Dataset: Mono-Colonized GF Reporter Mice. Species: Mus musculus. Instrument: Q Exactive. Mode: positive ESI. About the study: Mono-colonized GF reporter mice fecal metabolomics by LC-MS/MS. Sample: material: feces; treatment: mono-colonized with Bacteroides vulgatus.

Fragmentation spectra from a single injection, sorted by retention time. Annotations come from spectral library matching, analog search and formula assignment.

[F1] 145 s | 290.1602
high, > 20 %:
101.0599 [C5H9O2+]	127.0757 [C7H11O2+]	169.0862 [C9H13O3+]	227.1279 [C12H19O4+ loss of CH5NO2]
mid, 5–20 %:
109.0650 [C7H9O+]	111.0443 [C6H7O2+]	121.1015 [C9H13+]	123.0807 [C8H11O+]	139.1122 [C9H15O+]	157.1225 [C9H17O2+]	167.1069 [C10H15O2+]	170.0895	185.1177 [C10H17O3+]	273.1335 [C13H21O6+ loss of NH3]	290.1601 [precursor]
Best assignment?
The ion is C13H24NO6+.

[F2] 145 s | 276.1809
high, > 20 %:
84.0810	97.0649 [C6H9O+]	101.0599 [C5H9O2+]	115.0756 [C6H11O2+]	123.0443 [C7H7O2+]	123.0807 [C8H11O+]	125.0601 [C7H9O2+]	139.0757 [C8H11O2+]	155.1069 [C9H15O2+]	183.1021 [C10H15O3+ loss of C3H11NO2]	241.1073
mid, 5–20 %:
69.0702 [C5H9+]	95.0857 [C7H11+]	99.0441 [C5H7O2+]	109.0651 [C7H9O+]	109.1014 [C8H13+]	111.0443 [C6H7O2+]	111.0807 [C7H11O+]	113.0599 [C6H9O2+]	121.1015 [C9H13+]	135.0807 [C9H11O+]	137.0965 [C9H13O+]	153.0914	163.0756 [C10H11O2+]	181.0861 [C10H13O3+ loss of C3H13NO2]	201.0766	223.0970	259.1180
Identity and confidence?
The ion is C13H26NO5+.

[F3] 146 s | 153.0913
high, > 20 %:
93.0700 [C7H9+ loss of C2H4O2]	111.0807 [C7H11O+ loss of C2H2O]	113.9639
mid, 5–20 %:
72.9375	90.9478	91.0543 [C7H7+ loss of C2H6O2]	95.0493 [C6H7O+ loss of C3H6O]	95.0856 [C7H11+ loss of C2H2O2]	97.0650 [C6H9O+ loss of C3H4O]	102.0221	107.0856 [C8H11+ loss of CH2O2]	109.1014 [C8H13+ loss of CO2]	111.0441 [C6H7O2+ loss of C3H6]	112.0839	126.0553	130.0172	131.9747	153.0912 [precursor]
low, ≤ 5 %:
94.0734	109.0652 [C7H9O+ loss of C2H4O]	125.0964 [C8H13O+ loss of CO]
What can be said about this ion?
The ion is C9H13O2+.

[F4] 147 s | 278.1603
high, > 20 %:
97.0649 [C6H9O+]	115.0756 [C6H11O2+]
mid, 5–20 %:
55.0548 [C4H7+]	57.0340 [C3H5O+]	69.0702 [C5H9+]	86.0966	98.0683	101.0599 [C5H9O2+]	109.0650 [C7H9O+]	111.0443 [C6H7O2+]	116.0789	123.0807 [C8H11O+]	125.0601 [C7H9O2+]	143.0706 [C7H11O3+]	148.1124	165.0913 [C10H13O2+]	169.0862 [C9H13O3+]	175.1234
low, ≤ 5 %:
59.0496 [C3H7O+]	135.0445 [C8H7O2+]
What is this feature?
C12H24NO6+; most likely C12H20O6 as [M+NH4]+. No structure assigned.

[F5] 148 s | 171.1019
high, > 20 %:
69.0702 [C5H9+]	83.0857 [C6H11+ loss of C3H4O3]	93.0700 [C7H9+ loss of C2H6O3]	100.1122	107.0857 [C8H11+ loss of CH2O2 + H2O]	111.0807 [C7H11O+ loss of C2H4O2]	125.0965 [C8H13O+ loss of CH2O2]	142.1469
mid, 5–20 %:
55.0548 [C4H7+]	112.0840	126.0998	130.9669	148.9773	153.0913 [C9H13O2+ loss of H2O]
low, ≤ 5 %:
111.0444 [C6H7O2+ loss of C3H8O]	113.1075
Annotation?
C9H15O3+; most likely C9H14O3 as [M+H]+. No structure assigned.

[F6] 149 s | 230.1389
high, > 20 %:
123.0808 [C8H11O+]	155.0706 [C8H11O3+ loss of C3H9NO]
mid, 5–20 %:
59.0497 [C3H7O+]	86.0966	97.0650 [C6H9O+]	101.0599 [C5H9O2+]	109.0651 [C7H9O+]	121.1015 [C9H13+]	156.0739
low, ≤ 5 %:
114.0917
What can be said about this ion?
The ion is C11H20NO4+.

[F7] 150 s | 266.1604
high, > 20 %:
59.0496 [C3H7O+]	71.0494 [C4H7O+]	82.0653	84.0808	97.0648 [C6H9O+]	99.0442 [C5H7O2+]	101.0598 [C5H9O2+]	121.1016 [C9H13+]	123.0807 [C8H11O+]	161.1076	162.0917 [C10H12NO+]	179.1181	221.1279
mid, 5–20 %:
55.0547 [C4H7+]	57.0340 [C3H5O+]	89.0597 [C4H9O2+]	91.8901	113.0598 [C6H9O2+]	131.0704 [C6H11O3+]	134.0967	139.0757 [C8H11O2+]	161.0959	182.0813 [C9H12NO3+ loss of C2H12O3]	210.0758	221.0917	223.0862	225.1235	249.1229
What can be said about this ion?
The ion is C11H24NO6+.

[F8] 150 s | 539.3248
high, > 20 %:
84.0809 [C5H10N+]	98.0966 [C6H12N+]	112.1123 [C7H14N+]	129.1390 [C7H17N2+]	147.0444 [C9H7O2+]	155.1183 [C8H15N2O+]	191.0707 [C11H11O3+]	204.1022 [C12H14NO2+]	248.1282 [C14H18NO3+]	319.2020 [C18H27N2O3+]	539.3246 [precursor]
mid, 5–20 %:
70.0655 [C4H8N+]	72.0812 [C4H10N+]	86.0966 [C5H12N+]	113.1159	130.1424	148.0477	151.0756 [C9H11O2+]	192.0739	214.1920 [C11H24N3O+]	229.2025 [C11H25N4O+]	247.1443 [C14H19N2O2+]	249.1317	275.1758 [C16H23N2O2+]	360.2291 [C20H30N3O3+]	375.2393 [C20H31N4O3+]	375.2752 [C21H35N4O2+]	393.2860 [C21H37N4O3+]
What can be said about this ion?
C30H43N4O5+; most likely C30H42N4O5 as [M+H]+. No structure assigned.
Possible structures for C30H42N4O5 [M+H]+ (probability): COc1ccc(C=CC(=O)N2CCCCNCCCNC(c3ccc(O)cc3)CC(=O)NCCC2)cc1OC (in silico), p=13%; something else, p=87%

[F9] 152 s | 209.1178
high, > 20 %:
85.0286 [C4H5O2+]	107.0858 [C8H11+]	109.0651 [C7H9O+]	111.0445 [C6H7O2+ loss of C6H10O]	121.1016 [C9H13+ loss of C3H4O3]	123.0807 [C8H11O+ loss of C4H6O2]	123.1172 [C9H15+ loss of C3H2O3]	135.0446 [C8H7O2+ loss of C4H10O]	139.1123 [C9H15O+ loss of C3H2O2]	149.0966 [C10H13O+ loss of C2H4O2]	151.0757 [C9H11O2+ loss of C3H6O]	153.0550 [C8H9O3+ loss of C4H8]	165.0914 [C10H13O2+ loss of C2H4O]	167.1070 [C10H15O2+ loss of C2H2O]
mid, 5–20 %:
59.0497 [C3H7O+]	81.0701 [C6H9+]	87.0442 [C4H7O2+]	93.0700 [C7H9+]	109.1014 [C8H13+]	125.0965 [C8H13O+ loss of C4H4O2]	149.0602 [C9H9O2+ loss of C3H8O]	151.1119 [C10H15O+ loss of C2H2O2]	163.1122 [C11H15O+ loss of CH2O2]	168.1106	169.0864 [C9H13O3+ loss of C3H4]	175.0969	191.1072 [C12H15O2+ loss of H2O]	209.1178 [precursor]
Identity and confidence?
The ion is C12H17O3+.

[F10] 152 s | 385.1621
high, > 20 %:
70.0655 [C4H8N+]	160.0759 [C10H10NO+]	188.0711 [C11H10NO2+]	206.0816 [C11H12NO3+]
mid, 5–20 %:
72.0812 [C4H10N+]	81.0701 [C6H9+]	84.0810 [C5H10N+]	86.0966 [C5H12N+]	116.0708 [C5H10NO2+]	123.1172 [C9H15+]	130.0656 [C9H8N+]	141.1278 [C9H17O+]	146.0605 [C9H8NO+]	207.0849	255.1204
low, ≤ 5 %:
85.0287 [C4H5O2+]	118.0655 [C8H8N+]	124.1205	207.0657 [C11H11O4+]
Best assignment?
C17H25N2O8+; most likely C17H21NO8 as [M+NH4]+. No structure assigned.

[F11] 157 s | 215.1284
high, > 20 %:
97.0649 [C6H9O+]	111.0443 [C6H7O2+]	123.0807 [C8H11O+ loss of C3H8O3]	199.0969 [C10H15O4+ loss of CH4]
mid, 5–20 %:
55.0548 [C4H7+]	57.0341 [C3H5O+]	57.0704 [C4H9+]	59.0498 [C3H7O+]	79.0546 [C6H7+]	81.0702 [C6H9+]	85.0651 [C5H9O+]	93.0701 [C7H9+]	95.0858 [C7H11+]	99.0442 [C5H7O2+]	101.0601 [C5H9O2+]	109.0652 [C7H9O+]	109.1017 [C8H13+]	111.0810 [C7H11O+]	121.1017 [C9H13+ loss of C2H6O4]	124.0842	137.0967 [C9H13O+ loss of C2H6O3]	179.1072 [C11H15O2+ loss of 2 H2O]	181.0869 [C10H13O3+ loss of CH6O]
low, ≤ 5 %:
69.0704 [C5H9+]	72.0812	100.1122	133.1018 [C10H13+ loss of CH6O4]	139.1122 [C9H15O+ loss of C2H4O3]
What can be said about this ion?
C11H19O4+; most likely C11H18O4 as [M+H]+. No structure assigned.

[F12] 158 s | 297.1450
high, > 20 %:
134.0968 [C9H12N+]	192.1023 [C11H14NO2+]	197.1289 [C10H17N2O2+]	209.0789	239.1391 [C12H19N2O3+ loss of C2H2O2]
mid, 5–20 %:
84.0809 [C5H10N+]	87.0442 [C4H7O2+]	123.0418	130.0867 [C6H12NO2+]	135.1004	146.0968 [C10H12N+]	191.1185 [C11H15N2O+]	193.1059	209.1289 [C11H17N2O2+ loss of C3H4O3]	240.1426	251.1390 [C13H19N2O3+ loss of CH2O2]	255.1336 [C12H19N2O4+ loss of C2H2O]	279.1345 [C14H19N2O4+ loss of H2O]	297.1450 [precursor]
low, ≤ 5 %:
97.0648 [C6H9O+]	111.0442 [C6H7O2+]	174.0917 [C11H12NO+]	221.1286 [C12H17N2O2+ loss of C2H4O3]
Identity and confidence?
C14H21N2O5+; most likely C14H20N2O5 as [M+H]+. No structure assigned. Class: Carboxylic acids and derivatives.
Possible structures for C14H20N2O5 [M+H]+ (probability): CC(=O)NC(CCCCn1cccc1C(=O)CO)C(=O)O (in silico), p=11%; CC(=O)NC(CCCCn1c(C=O)ccc1CO)C(=O)O (in silico), p=3%; something else, p=86%

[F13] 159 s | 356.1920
high, > 20 %:
89.0598 [C4H9O2+]	107.0704 [C4H11O3+]	163.1330 [C8H19O3+]
mid, 5–20 %:
55.0548 [C4H7+]	57.0704 [C4H9+]	84.0809	101.0963 [C6H13O+]	123.0419	141.0186 [C6H5O4+]	164.1365	209.0788	223.0943
low, ≤ 5 %:
83.0857 [C6H11+]	86.0965	116.0707	125.0212	137.0574	267.1200	283.1149
Annotation?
C14H30NO9+; most likely C14H26O9 as [M+NH4]+. No structure assigned. Class: Organooxygen compounds.
Possible structures for C14H26O9 [M+NH4]+ (probability): CCCCOCCOCCOC1OC(C(=O)O)C(O)C(O)C1O (in silico), p=22%; something else, p=78%

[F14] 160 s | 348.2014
high, > 20 %:
109.0650 [C7H9O+]	169.0861 [C9H13O3+]
mid, 5–20 %:
97.0649 [C6H9O+]	99.0441 [C5H7O2+]	101.0598 [C5H9O2+]	111.0441 [C6H7O2+]	115.0756 [C6H11O2+]	116.0708	123.0806 [C8H11O+]	131.0705 [C6H11O3+]	170.0897	183.1017 [C10H15O3+]	313.1649 [C16H25O6+ loss of H2O + NH3]
low, ≤ 5 %:
84.0809	86.0965	113.0599 [C6H9O2+]	121.1015 [C9H13+]	141.0913 [C8H13O2+]	151.0757 [C9H11O2+]
Which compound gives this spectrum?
Tentative composition C16H30NO7+.

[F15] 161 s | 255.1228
high, > 20 %:
109.0649 [C7H9O+]	111.0443 [C6H7O2+]	123.0807 [C8H11O+]	139.1122 [C9H15O+]	149.0963 [C10H13O+]	151.0756 [C9H11O2+]	159.0806 [C11H11O+ loss of C2H8O4]	161.0597 [C10H9O2+ loss of C3H10O3]	167.1068 [C10H15O2+ loss of C3H4O3]	173.0965 [C12H13O+ loss of CH6O4]	177.0914 [C11H13O2+ loss of C2H6O3]	191.1071 [C12H15O2+ loss of CH2O2 + H2O]	201.0915 [C13H13O2+ loss of 3 H2O]	209.1176 [C12H17O3+ loss of CH2O2]	219.1018 [C13H15O3+ loss of 2 H2O]	237.1124 [C13H17O4+ loss of H2O]	255.1229 [precursor]
mid, 5–20 %:
87.0442 [C4H7O2+]	89.0598 [C4H9O2+]	97.0649 [C6H9O+]	121.1016 [C9H13+]	135.0808 [C9H11O+]	137.0966 [C9H13O+]	145.1016 [C11H13+]	169.0862 [C9H13O3+ loss of C4H6O2]	192.1104	220.1055	239.1490
Best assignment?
The ion is C13H19O5+.

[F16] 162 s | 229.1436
high, > 20 %:
101.0599 [C5H9O2+]	113.0599 [C6H9O2+]	119.0858 [C9H11+]	147.1172 [C11H15+ loss of CH6O4]	151.1120 [C10H15O+ loss of C2H6O3]	193.1229 [C12H17O2+ loss of 2 H2O]
mid, 5–20 %:
59.0496 [C3H7O+]	81.0701 [C6H9+]	97.0649 [C6H9O+]	99.0441 [C5H7O2+]	107.0858 [C8H11+]	109.0650 [C7H9O+]	109.1013 [C8H13+]	111.0806 [C7H11O+]	121.1014 [C9H13+]	123.0807 [C8H11O+]	123.1171 [C9H15+]	133.1015 [C10H13+ loss of C2H8O4]	148.1205	152.1152	155.0705 [C8H11O3+ loss of C4H10O]	165.1277 [C11H17O+ loss of CH2O2 + H2O]	169.1223 [C10H17O2+ loss of C2H4O2]	175.1121 [C12H15O+ loss of 3 H2O]	211.1332 [C12H19O3+ loss of H2O]
low, ≤ 5 %:
69.0702 [C5H9+]	95.0856 [C7H11+]	153.0914 [C9H13O2+ loss of C3H8O2]
Annotation?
C12H21O4+; most likely C12H20O4 as [M+H]+. No structure assigned.

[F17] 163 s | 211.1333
high, > 20 %:
147.1171 [C11H15+ loss of CH2O2 + H2O]	151.1120 [C10H15O+ loss of C2H4O2]
mid, 5–20 %:
97.0649 [C6H9O+]	107.0857 [C8H11+]	109.0651 [C7H9O+]	109.1013 [C8H13+]	113.0599 [C6H9O2+ loss of C6H10O]	115.0754 [C6H11O2+ loss of C6H8O]	119.0858 [C9H11+ loss of C3H8O3]	121.1014 [C9H13+ loss of C3H6O3]	123.0807 [C8H11O+ loss of C4H8O2]	123.1170 [C9H15+ loss of C3H4O3]	133.1014 [C10H13+ loss of C2H6O3]	152.1153	165.1277 [C11H17O+ loss of CH2O2]	175.1121 [C12H15O+ loss of 2 H2O]	193.1229 [C12H17O2+ loss of H2O]	211.1332 [precursor]
low, ≤ 5 %:
69.0702 [C5H9+]	148.1204	169.0861 [C9H13O3+ loss of C3H6]
Which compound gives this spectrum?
The ion is C12H19O3+.

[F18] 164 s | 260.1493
high, > 20 %:
97.0649 [C6H9O+]	101.0599 [C5H9O2+]	109.0648 [C7H9O+]	113.0600 [C6H9O2+]	123.0806 [C8H11O+]	137.0965 [C9H13O+]	167.0705 [C9H11O3+ loss of C3H11NO2]	169.0865 [C9H13O3+ loss of C3H9NO2]	179.1070 [C11H15O2+ loss of CH7NO3]	185.0813 [C9H13O4+ loss of C3H9NO]	225.1126 [C12H17O4+ loss of H2O + NH3]
mid, 5–20 %:
83.0492 [C5H7O+]	86.0967	95.0858 [C7H11+]	99.0442 [C5H7O2+]	99.0807 [C6H11O+]	107.0858 [C8H11+]	109.1015 [C8H13+]	111.0443 [C6H7O2+]	111.0806 [C7H11O+]	115.0760 [C6H11O2+]	121.1016 [C9H13+]	147.0657 [C6H11O4+]	161.0965 [C11H13O+ loss of CH9NO4]	165.0917 [C10H13O2+ loss of C2H9NO3]	183.1022 [C10H15O3+ loss of C2H7NO2]	207.1022 [C12H15O3+ loss of 2 H2O + NH3]	243.1233 [C12H19O5+ loss of NH3]
What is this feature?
The ion is C12H22NO5+.

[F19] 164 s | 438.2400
high, > 20 %:
72.0811 [C4H10N+]	147.0444 [C9H7O2+]	201.0552	204.1023 [C12H14NO2+]	275.1758 [C16H23N2O2+]	292.2020 [C16H26N3O2+]	438.2389 [precursor]
mid, 5–20 %:
70.0656	84.0811	97.0650	115.0758	148.0477	203.1185 [C12H15N2O+]	205.1060	221.1282 [C12H17N2O2+]	256.0607	274.1918 [C16H24N3O+]	293.2056	298.1081	323.0910	422.1608
low, ≤ 5 %:
86.0966	99.0443	116.0709	123.0807
What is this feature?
[M+H]+ of C25H31N3O4. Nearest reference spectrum Dicoumaroyl Spermidine, O=C(C=Cc1ccc(O)cc1)NCCCCNCCCNC(=O)C=Cc1ccc(O)cc1; the fit is partial, so an isomer is as likely. Class: Benzenoids > Benzene and substituted derivatives.

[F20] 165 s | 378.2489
high, > 20 %:
74.0967	85.0287 [C4H5O2+]	97.0649 [C6H9O+]	99.0443 [C5H7O2+]	101.0599 [C5H9O2+]	109.0653 [C7H9O+]	111.0806 [C7H11O+]	115.0759 [C6H11O2+]	123.0807 [C8H11O+]	125.0602 [C7H9O2+]	139.0756 [C8H11O2+]	169.0864 [C9H13O3+]
mid, 5–20 %:
83.0493 [C5H7O+]	84.0809	86.0964	93.0702 [C7H9+]	95.0859 [C7H11+]	107.0856 [C8H11+]	113.0598 [C6H9O2+]	116.0710	121.1016 [C9H13+]	124.0843	131.0707 [C6H11O3+]	141.0914 [C8H13O2+]	157.0861 [C8H13O3+]	157.1230 [C9H17O2+]	183.1025 [C10H15O3+]	378.2481 [precursor]
What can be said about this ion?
The ion is C18H36NO7+.

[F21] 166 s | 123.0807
high, > 20 %:
123.0807 [precursor]
mid, 5–20 %:
56.9653	79.0181 [C5H3O+ loss of C3H8]	88.0232	95.0856 [C7H11+ loss of CO]
low, ≤ 5 %:
67.0546 [C5H7+ loss of C3H4O]	69.0339 [C4H5O+ loss of C4H6]	70.0129	79.0544 [C6H7+ loss of C2H4O]	80.0496	81.0145	81.0701 [C6H9+ loss of C2H2O]	82.0139	83.0605	93.0699 [C7H9+ loss of CH2O]	95.0492 [C6H7O+ loss of C2H4]	96.0445	97.0284	97.0649 [C6H9O+ loss of C2H2]	100.0245	101.0251	105.0700 [C8H9+ loss of H2O]	112.0394	118.0352
What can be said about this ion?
C8H11O+; most likely C8H10O as [M+H]+. No structure assigned.

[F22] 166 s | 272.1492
high, > 20 %:
111.0443 [C6H7O2+]	167.1069 [C10H15O2+]	255.1228 [C13H19O5+ loss of NH3]
mid, 5–20 %:
109.0650 [C7H9O+]	112.0476	121.1014 [C9H13+]	123.1172 [C9H15+]	139.1122 [C9H15O+]	149.0965 [C10H13O+]	168.1103	191.1072 [C12H15O2+ loss of CH7NO3]	209.1177 [C12H17O3+ loss of CH5NO2]	219.1018 [C13H15O3+ loss of 2 H2O + NH3]	237.1123 [C13H17O4+ loss of H2O + NH3]	256.1261
low, ≤ 5 %:
101.0599 [C5H9O2+]	127.0757 [C7H11O2+]
Best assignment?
C13H22NO5+; most likely C13H18O5 as [M+NH4]+. No structure assigned.
